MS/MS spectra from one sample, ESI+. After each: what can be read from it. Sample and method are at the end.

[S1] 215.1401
154.1227 <100> (C9H16NO+ (loss of CH3NO2)); 172.1333 <38> (C9H18NO2+ (loss of HNCO)); 137.0962 <22> (C9H13O+ (loss of CH6N2O2))
109.1012 <21> (C8H13+ (loss of C2H6N2O3)); 56.0500 <13> (C3H6N+ (loss of C7H13NO3)); 155.1262 <11>
95.0855 <8> (C7H11+ (loss of C3H8N2O3)); 151.1119 <7>; 179.1067 <6>
67.0545 <6> (C5H7+ (loss of C5H12N2O3))
ID: Ion C10H19N2O3+, likely [M+H]+ of C10H18N2O3; structure open. RT 1.9 min.
Chance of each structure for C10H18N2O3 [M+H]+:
Dethiobiotin, CC1NC(=O)NC1CCCCCC(=O)O, p=0.38
2-[1-[(carbamoylamino)methyl]cyclohexyl]acetic acid, NC(=O)NCC1(CC(=O)O)CCCCC1, p=0.04
none of these, p=0.58

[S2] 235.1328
121.0649 <100> (C8H9O+ (loss of C6H10O2)); 235.1319 <94> (C14H19O3+ (precursor)); 217.1229 <74> (C14H17O2+ (loss of H2O))
217.1064 <74>; 150.1279 <72>; 175.1119 <70> (C12H15O+ (loss of C2H4O2))
199.1116 <49> (C14H15O+ (loss of 2 H2O)); 157.1013 <46> (C12H13+ (loss of C2H6O3)); 109.0650 <46> (C7H9O+ (loss of C7H10O2))
173.0807 <45>
ID: The ion is C14H19O3+. RT 2.0 min.

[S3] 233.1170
173.0962 <100> (C12H13O+ (loss of C2H4O2)); 233.1170 <87> (C14H17O3+ (precursor)); 201.0912 <43> (C13H13O2+ (loss of CH4O))
145.0649 <26> (C10H9O+ (loss of C4H8O2)); 215.1073 <25> (C14H15O2+ (loss of H2O)); 187.1119 <23> (C13H15O+ (loss of CH2O2))
145.1013 <20> (C11H13+ (loss of C3H4O3)); 107.0856 <20> (C8H11+ (loss of C6H6O3)); 87.0441 <19> (C4H7O2+ (loss of C10H10O))
174.1000 <17>
ID: The ion is C14H17O3+. RT 2.1 min.

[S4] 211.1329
125.0598 <100> (C7H9O2+ (loss of C5H10O)); 95.0856 <66> (C7H11+ (loss of C5H8O3)); 193.1224 <51> (C12H17O2+ (loss of H2O))
165.1276 <37> (C11H17O+ (loss of CH2O2)); 71.0495 <28> (C4H7O+ (loss of C8H12O2)); 81.0700 <22> (C6H9+ (loss of C6H10O3))
109.1013 <22> (C8H13+ (loss of C4H6O3)); 211.1327 <22> (C12H19O3+ (precursor)); 123.0805 <20>
97.0649 <18> (C6H9O+ (loss of C6H10O2))
ID: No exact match. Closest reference: 5-(6-Methyl-6-hydroxyheptyl)furan-2(5H)-one, CC(C)(O)CCCCCC1C=CC(=O)O1 ([M+H-H2O]+ 195.1380), shifted by +15.9949 (+O). Ion formula C12H19O3+. The link is tentative. RT 2.1 min.

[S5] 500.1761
181.0497 <100> (C9H9O4+); 182.0530 <14>; 199.0602 <8> (C9H11O5+)
325.0915 <7> (C15H17O8+ (loss of C7H13NO4)); 155.0702 <4> (C8H11O3+); 343.1027 <4> (C15H19O9+ (loss of C7H11NO3))
81.0337 <3>; 140.0469 <2>; 211.0963 <2>
109.0284 <2>
ID: Ion C22H30NO12+, likely [M+NH4]+ of C22H26O12; structure open. Class: Tannins. RT 2.1 min.
Chance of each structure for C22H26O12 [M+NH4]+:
4-Hydroxy-2-methoxyphenol 1-O-(6-O-syringoyl)glucoside, COc1cc(O)ccc1OC1OC(COC(=O)c2cc(OC)c(O)c(OC)c2)C(O)C(O)C1O, p=0.23
COc1cc(OC2OC(COC(=O)c3cc(OC)c(O)c(OC)c3)C(O)C(O)C2O)ccc1O, p=0.12
none of these, p=0.65

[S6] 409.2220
409.2213 <100> (C20H34NaO7+ (precursor)); 391.2104 <12> (C20H32NaO6+ (loss of H2O)); 89.0598 <4> (C4H9O2+)
87.0442 <3> (C4H7O2+); 392.2128 <3>; 99.0442 <3> (C5H7O2+)
95.0492 <3> (C6H7O+); 125.0962 <2> (C8H13O+); 109.0649 <2> (C7H9O+)
133.0860 <2> (C6H13O3+)
ID: Ion C20H34NaO7+, likely [M+Na]+ of C20H34O7; structure open. RT 2.3 min.

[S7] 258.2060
199.1329 <100> (C11H19O3+ (loss of C3H9N)); 258.2062 <44> (C14H28NO3+ (precursor)); 200.1362 <13>
81.0700 <12> (C6H9+ (loss of C8H19NO3)); 97.0648 <10> (C6H9O+ (loss of C8H19NO2)); 165.0911 <8>
109.0648 <7> (C7H9O+ (loss of C7H19NO2)); 141.0910 <5> (C8H13O2+ (loss of C6H15NO)); 95.0855 <5> (C7H11+ (loss of C7H17NO3))
99.0440 <5> (C5H7O2+ (loss of C9H21NO))
ID: The ion is C14H28NO3+. RT 2.3 min.
Chance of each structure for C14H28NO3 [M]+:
CC(=O)CCCCCCC(=O)OCC[N+](C)(C)C (in silico), p=0.12
C[N+](C)(C)CCOC(=O)CCCCCCCC=O (in silico), p=0.05
none of these, p=0.83

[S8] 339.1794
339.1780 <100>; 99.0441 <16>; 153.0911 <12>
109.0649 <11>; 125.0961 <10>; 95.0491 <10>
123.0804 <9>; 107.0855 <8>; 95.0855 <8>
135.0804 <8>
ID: No confident match or formula. RT 2.3 min.

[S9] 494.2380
297.1480 <100> (C19H21O3+ (loss of C6H15NO6)); 279.1377 <92>; 237.0910 <29> (C16H13O2+)
223.0755 <21> (C15H11O2+); 298.1512 <21>; 280.1411 <21>
99.0805 <20> (C6H11O+); 251.1064 <15> (C17H15O2+); 211.0755 <15> (C14H11O2+)
261.1272 <12> (C19H17O+)
ID: Ion C25H36NO9+, likely [M+NH4]+ of C25H32O9; structure open. RT 2.3 min.

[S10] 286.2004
85.0285 <100> (C4H5O2+); 125.0962 <74> (C8H13O+ (loss of C7H15NO3)); 95.0856 <70> (C7H11+ (loss of C8H17NO4))
107.0856 <67> (C8H11+ (loss of C7H17NO4)); 123.0805 <60>; 99.0441 <57> (C5H7O2+ (loss of C10H21NO2))
109.1013 <56> (C8H13+ (loss of C7H15NO4)); 81.0701 <55> (C6H9+); 97.0649 <51> (C6H9O+ (loss of C9H19NO3))
163.1118 <48>
ID: Ion C15H28NO4+, likely [M+NH4]+ of C15H24O4; structure open. RT 2.4 min.

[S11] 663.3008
139.0754 <100> (C8H11O2+); 121.0648 <90> (C8H9O+); 93.0699 <51> (C7H9+)
137.0598 <18> (C8H9O2+); 157.0860 <12> (C8H13O3+); 301.1276 <11> (C14H21O7+)
163.0755 <8> (C10H11O2+); 140.0787 <8>; 91.0543 <7> (C7H7+)
122.0682 <6>
ID: The ion is C34H47O13+. RT 2.5 min.

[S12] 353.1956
153.0911 <100> (C9H13O2+); 99.0441 <72> (C5H7O2+); 353.1912 <54>
95.0855 <49> (C7H11+); 123.0805 <47>; 109.0648 <45> (C7H9O+)
125.0961 <44> (C8H13O+); 133.1012 <41> (C10H13+); 101.0598 <39> (C5H9O2+)
107.0856 <38> (C8H11+)
ID: Ion formula probably C19H29O6+. RT 2.7 min.

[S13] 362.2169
85.0285 <100> (C4H5O2+); 101.0598 <68> (C5H9O2+); 59.0496 <56> (C3H7O+)
83.0493 <48> (C5H7O+); 125.0961 <45> (C8H13O+); 143.1068 <34> (C8H15O2+)
55.0547 <32> (C4H7+); 107.0856 <30> (C8H11+); 181.0497 <27> (C9H9O4+ (loss of C8H23NO3))
71.0495 <21> (C4H7O+)
ID: The ion is C17H32NO7+. Another ion of the same compound would help confirm this. RT 2.7 min.

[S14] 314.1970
209.1174 <100> (C12H17O3+ (loss of C4H11NO2)); 149.0599 <81> (C9H9O2+ (loss of C7H19NO3)); 125.0962 <76> (C8H13O+ (loss of C8H15NO4))
107.0856 <39> (C8H11+); 125.0598 <26> (C7H9O2+ (loss of C9H19NO3)); 95.0855 <23> (C7H11+)
93.0699 <21> (C7H9+); 127.1117 <20> (C8H15O+ (loss of C8H13NO4)); 163.1119 <19> (C11H15O+ (loss of C5H13NO4))
81.0700 <19> (C6H9+)
ID: The ion is C16H28NO5+. Another ion of the same compound would help confirm this. RT 2.8 min.

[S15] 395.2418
125.0961 <100> (C8H13O+); 99.0441 <75> (C5H7O2+); 95.0856 <74> (C7H11+)
395.2415 <68> (C22H35O6+ (precursor)); 127.1118 <66> (C8H15O+); 107.0856 <65> (C8H11+)
109.1013 <57> (C8H13+); 123.0805 <53>; 71.0495 <50> (C4H7O+)
93.0700 <47> (C7H9+)
ID: Ion formula probably C22H35O6+. RT 3.1 min.

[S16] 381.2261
381.2255 <100> (C21H33O6+ (precursor)); 99.0441 <55> (C5H7O2+); 95.0856 <43> (C7H11+)
123.0805 <42>; 107.0856 <42> (C8H11+); 125.0963 <38> (C8H13O+)
81.0701 <35> (C6H9+); 93.0700 <35> (C7H9+); 289.1796 <35> (C18H25O3+ (loss of C3H8O3))
109.1012 <34> (C8H13+)
ID: Ion formula probably C21H33O6+. RT 3.2 min.

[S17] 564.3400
125.0962 <100> (C8H13O+); 227.1279 <87> (C12H19O4+); 189.1125 <66> (C9H17O4+)
97.1014 <65> (C7H13+); 245.1383 <60> (C12H21O5+); 107.0856 <48> (C8H11+)
59.0497 <36> (C3H7O+); 83.0857 <33> (C6H11+); 81.0701 <33> (C6H9+)
69.0702 <28> (C5H9+)
ID: Ion C27H50NO11+, likely [M+NH4]+ of C27H46O11; structure open. RT 3.3 min.

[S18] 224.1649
71.0859 <100> (C5H11+ (loss of C8H11NO2)); 99.0806 <99> (C6H11O+ (loss of C7H11NO)); 207.1382 <77> (C13H19O2+ (loss of NH3))
153.0913 <76> (C9H13O2+ (loss of C4H9N)); 95.0856 <61> (C7H11+ (loss of C6H11NO2)); 126.0916 <49> (C7H12NO+ (loss of C6H10O))
165.1277 <49> (C11H17O+ (loss of C2H5NO)); 149.0964 <48> (C10H13O+ (loss of C3H9NO)); 109.0650 <47> (C7H9O+ (loss of C6H13NO))
224.1645 <46> (C13H22NO2+ (precursor))
ID: The ion is C13H22NO2+. RT 3.4 min.

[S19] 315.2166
149.0600 <100> (C9H9O2+ (loss of C8H22O3)); 95.0856 <50> (C7H11+); 81.0701 <36> (C6H9+)
109.1013 <30> (C8H13+); 121.1013 <30> (C9H13+ (loss of C8H18O5)); 67.0547 <23> (C5H7+)
279.1957 <22> (C17H27O3+ (loss of 2 H2O)); 93.0700 <20> (C7H9+); 69.0703 <19> (C5H9+)
135.1169 <19> (C10H15+ (loss of C7H16O5))
ID: Ion C17H31O5+, likely [M+H]+ of C17H30O5; structure open. RT 3.4 min.

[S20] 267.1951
125.0962 <100> (C8H13O+ (loss of C8H14O2)); 107.0857 <49> (C8H11+ (loss of C8H16O3)); 81.0701 <43> (C6H9+ (loss of C10H18O3))
249.1853 <42> (C16H25O2+ (loss of H2O)); 95.0856 <38> (C7H11+ (loss of C9H16O3)); 71.0859 <35> (C5H11+ (loss of C11H16O3))
121.1013 <33> (C9H13+ (loss of C7H14O3)); 181.1225 <30>; 93.0700 <29> (C7H9+ (loss of C9H18O3))
147.1169 <29> (C11H15+ (loss of C5H12O3))
ID: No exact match. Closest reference: FA 18:3;O ([M+H]+ 295.2268), shifted by -28.0313 (-C2H4). Formula C16H26O3, [M+H]+. Likely change: C2H4 fewer (chain two carbons shorter). The formula is firmer than the structure. RT 3.7 min.

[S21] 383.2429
193.1224 <100> (C12H17O2+ (loss of C9H18O4)); 383.2407 <31> (C21H35O6+ (precursor)); 194.1258 <14>
71.0858 <8> (C5H11+); 99.0805 <7> (C6H11O+); 291.1952 <6> (C18H27O3+ (loss of C3H8O3))
81.0700 <6> (C6H9+); 95.0855 <6> (C7H11+); 99.0441 <6> (C5H7O2+)
365.2328 <6> (C21H33O5+ (loss of H2O))
ID: Ion formula probably C21H35O6+. RT 3.8 min.

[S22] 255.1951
95.0856 <100> (C7H11+ (loss of C8H16O3)); 99.0806 <95> (C6H11O+ (loss of C9H16O2)); 71.0859 <93> (C5H11+ (loss of C10H16O3))
107.0855 <87> (C8H11+ (loss of C7H16O3)); 121.1012 <87> (C9H13+ (loss of C6H14O3)); 93.0700 <84> (C7H9+ (loss of C8H18O3))
81.0701 <83> (C6H9+ (loss of C9H18O3)); 237.1849 <74> (C15H25O2+ (loss of H2O)); 57.0704 <63> (C4H9+ (loss of C11H18O3))
109.1015 <55> (C8H13+ (loss of C7H14O3))
ID: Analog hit: 8-hydroxy-8-(3-octyloxiran-2-yl)octanoic acid | CCCCCCCCC1OC1C(O)CCCCCCC(=O)O | [M+H-H2O]+ | delta -42.0470 | -C3H6. That gives C15H27O3+. The link is tentative. RT 3.8 min.

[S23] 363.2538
209.1173 <100> (C12H17O3+ (loss of C10H18O)); 175.0967 <34> (C8H15O4+ (loss of C14H20)); 125.0597 <18> (C7H9O2+)
363.2520 <16> (C22H35O4+ (precursor)); 83.0857 <15> (C6H11+); 95.0856 <14> (C7H11+)
109.1012 <14> (C8H13+); 210.1206 <13>; 121.1012 <12> (C9H13+)
107.0855 <11> (C8H11+)
ID: The ion is C22H35O4+. RT 3.9 min.

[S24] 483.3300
447.3090 <100> (C27H43O5+ (loss of 2 H2O)); 429.3004 <71> (C27H41O4+ (loss of 3 H2O)); 123.0804 <55>
465.3216 <50> (C27H45O6+ (loss of H2O)); 125.0962 <47> (C8H13O+); 95.0856 <43> (C7H11+)
81.0701 <38> (C6H9+); 93.0700 <36> (C7H9+); 107.0855 <34> (C8H11+)
109.1014 <32> (C8H13+)
ID: The ion is C27H47O7+. RT 3.9 min.

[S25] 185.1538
69.0702 <100> (C5H9+ (loss of C6H12O2)); 157.1225 <91> (C9H17O2+ (loss of C2H4)); 139.1118 <81> (C9H15O+ (loss of C2H6O))
185.1536 <75> (C11H21O2+ (precursor)); 97.1012 <51> (C7H13+ (loss of C4H8O2)); 93.0699 <48> (C7H9+ (loss of C4H12O2))
121.1012 <46> (C9H13+ (loss of C2H8O2)); 83.0493 <40> (C5H7O+ (loss of C6H14O)); 81.0700 <38> (C6H9+ (loss of C5H12O2))
97.0648 <33> (C6H9O+ (loss of C5H12O))
ID: The ion is C11H21O2+. RT 3.9 min.

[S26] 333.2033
149.0599 <100> (C9H9O2+ (loss of C9H21NaO2)); 333.2038 <29> (C18H30NaO4+ (precursor)); 150.0632 <15>
105.0335 <11> (C7H5O+); 89.0234 <2>; 215.1277 <2>
95.0855 <2>; 99.0442 <1>; 81.0701 <1>
151.0652 <1>
ID: The ion is C18H30NaO4+. Another ion of the same compound would help confirm this. RT 4.0 min.

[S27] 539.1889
539.1891 <100> (C27H32NaO10+ (precursor)); 125.0962 <11> (C8H13O+); 107.0856 <10> (C8H11+)
95.0856 <9> (C7H11+); 109.1013 <8> (C8H13+); 59.0496 <8> (C3H7O+)
143.1069 <8> (C8H15O2+); 127.1118 <7> (C8H15O+); 81.0700 <7> (C6H9+)
93.0699 <7> (C7H9+)
ID: Ion C27H32NaO10+, likely [M+Na]+ of C27H32O10; structure open. Class: Benzene and substituted derivatives. Another ion of the same compound would help confirm this. RT 4.0 min.

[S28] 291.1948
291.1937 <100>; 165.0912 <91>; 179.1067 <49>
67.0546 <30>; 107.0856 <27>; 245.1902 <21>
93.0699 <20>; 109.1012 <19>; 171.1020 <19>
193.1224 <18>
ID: Unassigned. RT 4.0 min.

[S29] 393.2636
393.2619 <100> (C23H37O5+ (precursor)); 95.0856 <13> (C7H11+); 109.1012 <11> (C8H13+)
107.0857 <10> (C8H11+); 81.0702 <10> (C6H9+); 99.0806 <8> (C6H11O+)
71.0859 <8> (C5H11+); 93.0701 <7> (C7H9+); 121.1013 <6> (C9H13+)
123.0805 <6>
ID: Ion formula probably C23H37O5+. RT 4.1 min.

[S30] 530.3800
191.1795 <100> (C14H23+); 203.1434 <43> (C14H19O+); 453.3349 <41> (C30H45O3+ (loss of C2H7NO2))
185.1325 <38> (C14H17+); 95.0857 <33> (C7H11+); 189.1637 <24> (C14H21+)
135.1166 <22> (C10H15+); 109.1012 <21> (C8H13+); 147.1169 <20> (C11H15+)
217.1951 <19> (C16H25+)
ID: Ion C32H52NO5+, likely [M+NH4]+ of C32H48O5; structure open. RT 5.2 min.

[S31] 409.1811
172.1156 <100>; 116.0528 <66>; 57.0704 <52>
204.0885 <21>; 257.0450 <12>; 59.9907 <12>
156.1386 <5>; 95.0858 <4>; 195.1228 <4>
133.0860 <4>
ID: Unassigned. RT 5.6 min.

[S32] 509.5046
254.2475 <100> (C16H32NO+); 282.2784 <97> (C18H36NO+); 253.2639 <39> (C16H33N2+)
299.3057 <35> (C18H39N2O+); 281.2957 <31> (C18H37N2+); 271.2753 <29> (C16H35N2O+)
255.2521 <20>; 283.2830 <10>; 254.2693 <7>
509.5028 <7> (C32H65N2O2+ (precursor))
ID: Ion C32H65N2O2+, likely [M+H]+ of C32H64N2O2; structure open. Class: Fatty Acyls. RT 6.7 min.
Chance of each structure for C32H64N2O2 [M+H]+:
N-[2-(tetradecanoylamino)ethyl]hexadecanamide, CCCCCCCCCCCCCCCC(=O)NCCNC(=O)CCCCCCCCCCCCC, p=0.50
none of these, p=0.50

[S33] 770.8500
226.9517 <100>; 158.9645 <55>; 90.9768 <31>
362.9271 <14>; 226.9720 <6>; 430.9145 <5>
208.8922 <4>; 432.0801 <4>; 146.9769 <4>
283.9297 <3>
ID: Not annotated. RT 7.0 min.

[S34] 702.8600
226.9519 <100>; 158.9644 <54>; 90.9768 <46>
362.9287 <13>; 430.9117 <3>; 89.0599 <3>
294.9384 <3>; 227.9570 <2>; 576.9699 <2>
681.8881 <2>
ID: No annotation. RT 7.3 min.

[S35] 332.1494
149.0600 <100> (C9H9O2+ (loss of C9H13NO3)); 91.0544 <13> (C7H7+); 240.2685 <10>
105.0336 <9> (C7H5O+); 150.0630 <8>; 87.0445 <8> (C4H7O2+)
58.0658 <4>; 128.9539 <2>; 131.8849 <1>
193.0854 <1>
ID: Ion C18H22NO5+, likely [M+NH4]+ of C18H18O5; structure open. RT 7.7 min.
Chance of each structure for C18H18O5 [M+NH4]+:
Diethylene glycol dibenzoate, O=C(OCCOCCOC(=O)c1ccccc1)c1ccccc1, p=0.32
2-phenyl-2-[(2-phenyl-1,3-dioxolan-2-yl)oxy]-1,3-dioxolane, c1ccc(C2(OC3(c4ccccc4)OCCO3)OCCO2)cc1, p=0.04
none of these, p=0.64

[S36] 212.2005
212.2009 <100> (C13H26NO+ (precursor)); 170.1906 <72> (C11H24N+ (loss of C2H2O)); 83.0857 <57> (C6H11+ (loss of C7H15NO))
97.1013 <51> (C7H13+ (loss of C6H13NO)); 119.0607 <36>; 60.0449 <35> (C2H6NO+ (loss of C11H20))
130.0864 <29>; 73.0287 <28>; 141.0660 <28>
69.0703 <25> (C5H9+ (loss of C8H17NO))
ID: The ion is C13H26NO+. RT 7.7 min.
Chance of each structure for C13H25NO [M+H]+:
N-[(E)-undec-2-enyl]acetamide, CCCCCCCCC=CCNC(C)=O, p=0.13
none of these, p=0.87

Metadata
Species: Homo sapiens
MS platform: Q Exactive
Extract: ethanol-water (9:1)
Material: oral cavity swab
Time: day 3
Method: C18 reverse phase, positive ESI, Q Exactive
